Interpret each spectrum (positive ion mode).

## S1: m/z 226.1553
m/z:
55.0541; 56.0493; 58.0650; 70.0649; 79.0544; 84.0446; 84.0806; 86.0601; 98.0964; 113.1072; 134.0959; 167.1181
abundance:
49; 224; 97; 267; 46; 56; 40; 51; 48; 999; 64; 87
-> Ion formula C11H20N3O2+; adduct and structure open. Eluted at 3.4 min.
Annotated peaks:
- 55.0541: C4H7+ (loss of C7H13N3O2)
- 56.0493: C3H6N+ (loss of C8H14N2O2)
- 58.0650: C3H8N+ (loss of C8H12N2O2)
- 70.0649: C4H8N+ (loss of C7H12N2O2)
- 79.0544: C6H7+ (loss of C5H13N3O2)
- 84.0446: C4H6NO+ (loss of C7H14N2O)
- 84.0806: C5H10N+ (loss of C6H10N2O2)
- 86.0601: C4H8NO+ (loss of C7H12N2O)
- 98.0964: C6H12N+ (loss of C5H8N2O2)
- 113.1072: C6H13N2+ (loss of C5H7NO2)
- 134.0959: C9H12N+ (loss of C2H8N2O2)
- 167.1181: C9H15N2O+ (loss of C2H5NO)

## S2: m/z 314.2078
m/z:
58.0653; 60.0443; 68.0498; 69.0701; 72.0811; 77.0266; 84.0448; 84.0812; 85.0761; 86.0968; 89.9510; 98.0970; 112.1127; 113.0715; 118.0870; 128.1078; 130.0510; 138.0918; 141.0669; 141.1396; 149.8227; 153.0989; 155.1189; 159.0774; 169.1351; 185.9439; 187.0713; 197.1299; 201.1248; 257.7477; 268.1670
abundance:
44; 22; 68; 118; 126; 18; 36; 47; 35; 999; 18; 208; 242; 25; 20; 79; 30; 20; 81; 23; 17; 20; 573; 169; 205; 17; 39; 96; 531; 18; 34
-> Ion formula C15H28N3O4+; adduct and structure open. Another ion of the same compound would help confirm this. Eluted at 3.3 min.
Annotated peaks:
- 58.0653: C3H8N+
- 68.0498: C4H6N+
- 69.0701: C5H9+
- 72.0811: C4H10N+
- 84.0812: C5H10N+
- 86.0968: C5H12N+
- 98.0970: C6H12N+
- 112.1127: C7H14N+
- 128.1078: C7H14NO+ (loss of C8H14N2O3)
- 201.1248: C12H15N3+•

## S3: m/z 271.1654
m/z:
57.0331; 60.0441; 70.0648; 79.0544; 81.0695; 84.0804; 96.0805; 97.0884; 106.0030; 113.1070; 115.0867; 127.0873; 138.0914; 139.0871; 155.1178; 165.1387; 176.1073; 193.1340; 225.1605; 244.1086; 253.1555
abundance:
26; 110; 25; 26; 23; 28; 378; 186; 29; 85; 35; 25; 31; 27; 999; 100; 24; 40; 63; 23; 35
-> C13H23N2O4+; most likely C13H22N2O4 as [M+H]+. No structure assigned. Eluted at 3.8 min.
Annotated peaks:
- 60.0441: C2H6NO+
- 96.0805: C6H10N+ (loss of C7H13NO4)
- 113.1070: C6H13N2+ (loss of C7H10O4)
- 155.1178: C8H15N2O+ (loss of C5H8O3)
- 165.1387: C10H17N2+ (loss of C3H6O4)
- 193.1340: C11H17N2O+ (loss of C2H6O3)

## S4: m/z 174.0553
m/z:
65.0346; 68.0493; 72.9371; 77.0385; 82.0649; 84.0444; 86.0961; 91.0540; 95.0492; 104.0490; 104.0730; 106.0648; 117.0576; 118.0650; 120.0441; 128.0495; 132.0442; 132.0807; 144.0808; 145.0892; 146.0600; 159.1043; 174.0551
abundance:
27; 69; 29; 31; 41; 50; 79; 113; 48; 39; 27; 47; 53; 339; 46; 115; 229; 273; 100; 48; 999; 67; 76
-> Ion formula C10H8NO2+; adduct and structure open. May be an in-source fragment. Eluted at 3.9 min.
Annotated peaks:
- 91.0540: C7H7+ (loss of C3HNO2)
- 118.0650: C8H8N+ (loss of C2O2)
- 120.0441: C7H6NO+ (loss of C3H2O)
- 128.0495: C9H6N+ (loss of CH2O2)
- 132.0442: C8H6NO+ (loss of C2H2O)
- 146.0600: C9H8NO+ (loss of CO)
- 174.0551: C10H8NO2+ precursor

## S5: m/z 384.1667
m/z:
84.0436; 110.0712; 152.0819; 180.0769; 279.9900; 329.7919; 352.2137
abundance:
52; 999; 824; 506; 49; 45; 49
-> C19H22N5O4+; most likely C19H21N5O4 as [M+H]+. No structure assigned. Eluted at 3.5 min.
Annotated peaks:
- 84.0436: C4H6NO+
- 110.0712: C5H8N3+
- 152.0819: C7H10N3O+
- 180.0769: C8H10N3O2+
Candidates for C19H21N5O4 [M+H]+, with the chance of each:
- CC(=O)NC(Cc1cnc[nH]1)C(=O)NC(Cc1c[nH]c2ccccc12)C(=O)O (in silico) 21%
- other 79%

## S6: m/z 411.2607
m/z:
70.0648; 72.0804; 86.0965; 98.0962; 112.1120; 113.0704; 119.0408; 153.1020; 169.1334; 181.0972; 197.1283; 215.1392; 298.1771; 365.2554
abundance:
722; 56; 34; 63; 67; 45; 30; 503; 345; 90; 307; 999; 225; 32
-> C20H35N4O5+; most likely C20H34N4O5 as [M+H]+. No structure assigned. Eluted at 3.7 min.
Annotated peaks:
- 70.0648: C4H8N+
- 72.0804: C4H10N+
- 98.0962: C6H12N+
- 112.1120: C7H14N+
- 113.0704: C5H9N2O+
- 153.1020: C8H13N2O+
- 169.1334: C9H17N2O+
- 181.0972: C9H13N2O2+
- 197.1283: C10H17N2O2+
- 215.1392: C10H19N2O3+ (loss of C10H16N2O2)
- 298.1771: C16H26O5+•

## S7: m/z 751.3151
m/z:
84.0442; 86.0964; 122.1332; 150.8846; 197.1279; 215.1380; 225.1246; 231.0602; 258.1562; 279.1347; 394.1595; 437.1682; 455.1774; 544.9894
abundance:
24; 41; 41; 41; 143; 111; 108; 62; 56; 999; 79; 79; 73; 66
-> Unassigned. Eluted at 3.4 min.

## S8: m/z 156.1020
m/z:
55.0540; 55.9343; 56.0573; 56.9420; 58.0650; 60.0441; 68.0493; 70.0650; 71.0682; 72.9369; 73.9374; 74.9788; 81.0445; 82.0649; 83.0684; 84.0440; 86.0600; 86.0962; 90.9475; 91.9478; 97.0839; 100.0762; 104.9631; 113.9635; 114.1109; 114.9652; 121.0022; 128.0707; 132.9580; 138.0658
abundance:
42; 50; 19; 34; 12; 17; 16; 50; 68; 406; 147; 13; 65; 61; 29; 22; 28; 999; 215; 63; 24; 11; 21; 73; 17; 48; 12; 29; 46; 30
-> Ion formula C8H14NO2+; adduct and structure open. Eluted at 3.5 min.
Annotated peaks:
- 55.0540: C4H7+ (loss of C4H7NO2)
- 70.0650: C4H8N+ (loss of C4H6O2)
- 82.0649: C5H8N+ (loss of C3H6O2)
- 86.0962: C5H12N+ (loss of C3H2O2)

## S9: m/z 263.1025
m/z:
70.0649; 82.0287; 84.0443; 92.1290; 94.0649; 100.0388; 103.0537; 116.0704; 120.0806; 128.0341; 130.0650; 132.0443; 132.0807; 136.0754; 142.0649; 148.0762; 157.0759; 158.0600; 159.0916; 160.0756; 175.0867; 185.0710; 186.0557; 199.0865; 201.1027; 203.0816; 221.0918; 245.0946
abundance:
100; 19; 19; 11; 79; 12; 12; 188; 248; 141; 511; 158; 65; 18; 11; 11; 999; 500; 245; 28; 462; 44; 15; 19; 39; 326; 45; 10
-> C13H15N2O4+; most likely C13H14N2O4 as [M+H]+. No structure assigned. Class: Indoles and derivatives. Eluted at 3.3 min.
Annotated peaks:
- 70.0649: C4H8N+ (loss of C9H7NO4)
- 94.0649: C6H8N+ (loss of C7H7NO4)
- 116.0704: C5H10NO2+ (loss of C8H5NO2)
- 120.0806: C8H10N+ (loss of C5H5NO4)
- 128.0341: C5H6NO3+ (loss of C8H9NO)
- 130.0650: C9H8N+ (loss of C4H7NO4)
- 132.0443: C8H6NO+ (loss of C5H9NO3)
- 132.0807: C9H10N+ (loss of C4H5NO4)
- 157.0759: C10H9N2+ (loss of C3H6O4)
- 158.0600: C10H8NO+ (loss of C3H7NO3)
- 159.0916: C10H11N2+ (loss of C3H4O4)
- 175.0867: C10H11N2O+ (loss of C3H4O3)
- 185.0710: C11H9N2O+ (loss of C2H6O3)
- 203.0816: C11H11N2O2+ (loss of C2H4O2)
- 221.0918: C11H13N2O3+ (loss of C2H2O)
Candidates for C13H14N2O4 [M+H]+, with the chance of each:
- CC(=O)N1C(C(=O)O)CC2(O)c3ccccc3NC12 33%
- 2-acetamido-3-(2-oxo-1,3-dihydroindol-3-yl)propanoic acid, CC(=O)NC(CC1C(=O)Nc2ccccc21)C(=O)O 3%
- CC(=O)N1c2ccccc2C2(O)CC(C(=O)O)NC12 (in silico) 3%
- other 61%

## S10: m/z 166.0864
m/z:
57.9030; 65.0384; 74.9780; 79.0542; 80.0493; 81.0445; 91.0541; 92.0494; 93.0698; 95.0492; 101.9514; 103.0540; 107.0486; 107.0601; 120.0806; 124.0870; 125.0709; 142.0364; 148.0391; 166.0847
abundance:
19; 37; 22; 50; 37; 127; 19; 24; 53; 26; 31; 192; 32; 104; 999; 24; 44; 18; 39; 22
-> Level 3: C9H11NO2 | [M+H]+ | Phenylalanine or isomer | NC(Cc1ccccc1)C(=O)O. Eluted at 3.7 min.
Annotated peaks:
- 79.0542: C6H7+ (loss of C3H5NO2)
- 91.0541: C7H7+ (loss of C2H5NO2)
- 93.0698: C7H9+ (loss of C2H3NO2)
- 95.0492: C6H7O+ (loss of C3H5NO)
- 103.0540: C8H7+ (loss of CH5NO2)
- 107.0486: C7H7O+ (loss of C2H5NO)
- 120.0806: C8H10N+ (loss of CH2O2)
- 166.0847: C9H12NO2+ precursor

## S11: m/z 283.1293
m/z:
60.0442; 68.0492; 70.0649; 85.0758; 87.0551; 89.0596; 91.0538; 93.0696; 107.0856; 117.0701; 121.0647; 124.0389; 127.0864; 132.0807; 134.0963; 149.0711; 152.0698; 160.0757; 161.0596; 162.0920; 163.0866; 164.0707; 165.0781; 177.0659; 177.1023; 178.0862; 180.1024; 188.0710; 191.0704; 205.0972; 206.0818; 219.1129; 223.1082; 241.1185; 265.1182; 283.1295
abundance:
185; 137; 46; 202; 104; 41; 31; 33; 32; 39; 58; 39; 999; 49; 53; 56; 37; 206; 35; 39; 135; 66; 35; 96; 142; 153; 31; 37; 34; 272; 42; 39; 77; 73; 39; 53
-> Ion formula C13H19N2O5+; adduct and structure open. Eluted at 3.3 min.
Annotated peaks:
- 60.0442: C2H6NO+
- 68.0492: C4H6N+
- 70.0649: C4H8N+
- 85.0758: C4H9N2+ (loss of C9H10O5)
- 87.0551: C3H7N2O+ (loss of C10H12O4)
- 89.0596: C4H9O2+ (loss of C9H10N2O3)
- 121.0647: C8H9O+ (loss of C5H10N2O4)
- 127.0864: C6H11N2O+ (loss of C7H8O4)
- 132.0807: C9H10N+ (loss of C4H9NO5)
- 134.0963: C9H12N+ (loss of C4H7NO5)
- 149.0711: C8H9N2O+ (loss of C5H10O4)
- 160.0757: C10H10NO+ (loss of C3H9NO4)
- 163.0866: C9H11N2O+ (loss of C4H8O4)
- 164.0707: C9H10NO2+ (loss of C4H9NO3)
- 177.0659: C9H9N2O2+ (loss of C4H10O3)
- 177.1023: C10H13N2O+ (loss of C3H6O4)
- 178.0862: C10H12NO2+ (loss of C3H7NO3)
- 205.0972: C11H13N2O2+ (loss of C2H6O3)
- 206.0818: C11H12NO3+ (loss of C2H7NO2)
- 223.1082: C11H15N2O3+ (loss of C2H4O2)
- 241.1185: C11H17N2O4+ (loss of C2H2O)
- 283.1295: C13H19N2O5+ precursor

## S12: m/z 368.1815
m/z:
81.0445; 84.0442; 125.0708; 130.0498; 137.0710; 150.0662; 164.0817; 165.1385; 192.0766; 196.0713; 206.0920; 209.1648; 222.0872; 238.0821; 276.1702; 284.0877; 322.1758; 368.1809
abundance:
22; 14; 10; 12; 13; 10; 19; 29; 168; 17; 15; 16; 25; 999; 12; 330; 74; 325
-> Tentative composition C17H26N3O6+. Eluted at 3.5 min.
Annotated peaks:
- 192.0766: C9H10N3O2+ (loss of C8H16O4)
- 238.0821: C10H12N3O4+ (loss of C7H14O2)
- 284.0877: C11H14N3O6+ (loss of C6H12)
- 322.1758: C16H24N3O4+ (loss of CH2O2)
- 368.1809: C17H26N3O6+ precursor

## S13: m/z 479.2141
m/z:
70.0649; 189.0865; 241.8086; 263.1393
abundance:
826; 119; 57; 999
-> Ion formula C22H31N4O8+; adduct and structure open. Eluted at 3.4 min.
Annotated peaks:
- 70.0649: C4H8N+
- 189.0865: C7H13N2O4+
- 263.1393: C14H19N2O3+

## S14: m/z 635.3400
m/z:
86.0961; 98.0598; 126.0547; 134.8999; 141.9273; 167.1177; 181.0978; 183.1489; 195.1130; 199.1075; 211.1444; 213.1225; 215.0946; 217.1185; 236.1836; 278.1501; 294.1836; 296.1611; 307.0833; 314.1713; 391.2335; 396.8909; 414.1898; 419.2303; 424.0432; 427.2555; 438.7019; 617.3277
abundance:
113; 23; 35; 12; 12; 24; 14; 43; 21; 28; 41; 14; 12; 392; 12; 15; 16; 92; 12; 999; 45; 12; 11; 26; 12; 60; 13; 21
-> C30H47N6O9+; most likely C30H46N6O9 as [M+H]+. No structure assigned. Class: Polypeptides. Eluted at 3.8 min.
Annotated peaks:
- 86.0961: C5H12N+
- 183.1489: C10H19N2O+
- 211.1444: C11H19N2O2+
- 296.1611: C14H22N3O4+
- 314.1713: C14H24N3O5+
- 427.2555: C20H35N4O6+
Candidates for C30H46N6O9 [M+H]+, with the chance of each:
- CC(C)CC(NC(=O)C1CCCN1C(=O)C1CCC(=O)N1)C(=O)N1CCCC1C(=O)N1CCCC1C(=O)NC(C(=O)O)C(C)O (in silico) 13%
- CCC(C)C(NC(=O)C1CCCN1C(=O)C1CCC(=O)N1)C(=O)N1CCCC1C(=O)N1CCCC1C(=O)NC(C(=O)O)C(C)O (in silico) 3%
- other 84%

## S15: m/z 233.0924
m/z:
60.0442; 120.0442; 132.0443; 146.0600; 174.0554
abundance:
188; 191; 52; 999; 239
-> C12H13N2O3+; most likely C12H12N2O3 as [M+H]+. No structure assigned. Eluted at 3.9 min.
Annotated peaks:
- 60.0442: C2H6NO+ (loss of C10H7NO2)
- 120.0442: C7H6NO+ (loss of C5H7NO2)
- 132.0443: C8H6NO+ (loss of C4H7NO2)
- 146.0600: C9H8NO+ (loss of C3H5NO2)
- 174.0554: C10H8NO2+ (loss of C2H5NO)

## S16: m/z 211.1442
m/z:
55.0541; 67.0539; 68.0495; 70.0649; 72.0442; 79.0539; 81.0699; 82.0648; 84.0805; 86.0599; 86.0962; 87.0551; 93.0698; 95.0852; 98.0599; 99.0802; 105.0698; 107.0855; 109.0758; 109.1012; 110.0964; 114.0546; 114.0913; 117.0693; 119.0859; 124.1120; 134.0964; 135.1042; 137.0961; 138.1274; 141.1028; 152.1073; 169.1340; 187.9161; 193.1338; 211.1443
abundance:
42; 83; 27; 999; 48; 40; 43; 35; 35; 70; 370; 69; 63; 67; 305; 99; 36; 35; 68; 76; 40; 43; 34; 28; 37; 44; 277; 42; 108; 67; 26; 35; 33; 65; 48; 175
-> Ion formula C11H19N2O2+; adduct and structure open. Eluted at 3.4 min.
Annotated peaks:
- 55.0541: C4H7+ (loss of C7H12N2O2)
- 67.0539: C5H7+ (loss of C6H12N2O2)
- 70.0649: C4H8N+ (loss of C7H11NO2)
- 72.0442: C3H6NO+ (loss of C8H13NO)
- 79.0539: C6H7+ (loss of C5H12N2O2)
- 81.0699: C6H9+ (loss of C5H10N2O2)
- 86.0599: C4H8NO+ (loss of C7H11NO)
- 86.0962: C5H12N+ (loss of C6H7NO2)
- 87.0551: C3H7N2O+ (loss of C8H12O)
- 93.0698: C7H9+ (loss of C4H10N2O2)
- 95.0852: C7H11+ (loss of C4H8N2O2)
- 98.0599: C5H8NO+ (loss of C6H11NO)
- 99.0802: C6H11O+ (loss of C5H8N2O)
- 109.0758: C6H9N2+ (loss of C5H10O2)
- 109.1012: C8H13+ (loss of C3H6N2O2)
- 114.0546: C5H8NO2+ (loss of C6H11N)
- 124.1120: C8H14N+ (loss of C3H5NO2)
- 134.0964: C9H12N+ (loss of C2H7NO2)
- 137.0961: C9H13O+ (loss of C2H6N2O)
- 138.1274: C9H16N+ (loss of C2H3NO2)
- 193.1338: C11H17N2O+ (loss of H2O)
- 211.1443: C11H19N2O2+ precursor

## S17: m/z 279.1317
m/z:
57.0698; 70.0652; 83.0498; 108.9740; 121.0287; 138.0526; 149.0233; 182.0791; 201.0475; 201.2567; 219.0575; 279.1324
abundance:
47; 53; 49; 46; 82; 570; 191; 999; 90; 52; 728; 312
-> C12H20N2NaO4+; most likely C12H20N2O4 as [M+Na]+. No structure assigned. Eluted at 3.4 min.
Annotated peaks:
- 57.0698: C4H9+
- 70.0652: C4H8N+
- 83.0498: C5H7O+ (loss of C7H13N2NaO3)
- 121.0287: C7H5O2+ (loss of C5H15N2NaO2)
- 138.0526: C5H9NNaO2+ (loss of C7H11NO2)
- 149.0233: C8H5O3+ (loss of C4H15N2NaO)
- 182.0791: C7H13NNaO3+ (loss of C5H7NO)
- 279.1324: C12H20N2NaO4+ precursor
Candidates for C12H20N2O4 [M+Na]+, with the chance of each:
- CC(=O)NC(C(=O)N1CCCC1C(=O)O)C(C)C 26%
- other 74%

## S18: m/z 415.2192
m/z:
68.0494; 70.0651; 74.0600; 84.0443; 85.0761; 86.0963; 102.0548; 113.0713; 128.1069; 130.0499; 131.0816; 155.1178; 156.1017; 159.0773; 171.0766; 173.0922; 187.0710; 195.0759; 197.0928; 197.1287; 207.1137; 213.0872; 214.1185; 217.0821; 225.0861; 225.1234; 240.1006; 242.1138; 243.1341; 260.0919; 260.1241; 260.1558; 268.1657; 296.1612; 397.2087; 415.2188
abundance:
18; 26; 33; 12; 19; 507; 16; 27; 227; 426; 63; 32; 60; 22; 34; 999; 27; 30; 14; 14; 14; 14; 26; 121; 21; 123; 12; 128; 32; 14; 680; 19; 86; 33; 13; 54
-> Ion formula C18H31N4O7+; adduct and structure open. Eluted at 3.4 min.
Annotated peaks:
- 86.0963: C5H12N+
- 128.1069: C7H14NO+
- 130.0499: C5H8NO3+
- 131.0816: C5H11N2O2+
- 156.1017: C8H14NO2+
- 173.0922: C7H13N2O3+
- 217.0821: C8H13N2O5+ (loss of C10H18N2O2)
- 225.1234: C11H17N2O3+ (loss of C7H14N2O4)
- 242.1138: C10H16N3O4+ (loss of C8H15NO3)
- 260.1241: C10H18N3O5+ (loss of C8H13NO2)
- 268.1657: C13H22N3O3+ (loss of C5H9NO4)
- 415.2188: C18H31N4O7+ precursor

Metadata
Source: Amycolatopsis japonicum
MS platform: Orbitrap ID-X
Preparation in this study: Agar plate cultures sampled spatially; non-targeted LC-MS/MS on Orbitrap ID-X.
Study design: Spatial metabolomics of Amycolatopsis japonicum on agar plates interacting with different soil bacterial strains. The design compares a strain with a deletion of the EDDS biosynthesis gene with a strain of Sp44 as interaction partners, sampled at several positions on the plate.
Setting: agar plate
Title: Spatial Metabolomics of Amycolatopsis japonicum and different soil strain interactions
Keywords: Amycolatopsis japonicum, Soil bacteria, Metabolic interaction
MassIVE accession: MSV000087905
